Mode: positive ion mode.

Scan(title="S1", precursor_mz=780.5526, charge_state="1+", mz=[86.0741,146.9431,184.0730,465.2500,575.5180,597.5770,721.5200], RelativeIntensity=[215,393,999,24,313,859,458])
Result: [M+H]+ of PC 36:5, C44H78NO8P (rule-based lipid annotation). RT 2046 s.
Peak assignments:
184.0730: C5H15NO4P+
575.5180: C41H67O+

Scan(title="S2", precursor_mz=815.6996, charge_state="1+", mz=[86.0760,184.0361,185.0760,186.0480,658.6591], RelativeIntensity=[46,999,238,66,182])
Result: C47H96N2O6P+; most likely C47H95N2O6P as [M+H]+. No structure assigned. (p = 0.93). RT 2050 s.
Peak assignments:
184.0361: C4H11NO5P+

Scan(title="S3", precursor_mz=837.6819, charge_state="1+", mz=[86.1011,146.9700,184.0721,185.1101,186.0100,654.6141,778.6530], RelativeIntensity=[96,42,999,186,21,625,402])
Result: Ion formula C47H95N2NaO6P+; adduct and structure open. This ion alone may not settle the call. (p = 0.98). RT 2102 s.

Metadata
Sample origin: Homo sapiens
Instrument: Orbitrap Eclipse
Preparation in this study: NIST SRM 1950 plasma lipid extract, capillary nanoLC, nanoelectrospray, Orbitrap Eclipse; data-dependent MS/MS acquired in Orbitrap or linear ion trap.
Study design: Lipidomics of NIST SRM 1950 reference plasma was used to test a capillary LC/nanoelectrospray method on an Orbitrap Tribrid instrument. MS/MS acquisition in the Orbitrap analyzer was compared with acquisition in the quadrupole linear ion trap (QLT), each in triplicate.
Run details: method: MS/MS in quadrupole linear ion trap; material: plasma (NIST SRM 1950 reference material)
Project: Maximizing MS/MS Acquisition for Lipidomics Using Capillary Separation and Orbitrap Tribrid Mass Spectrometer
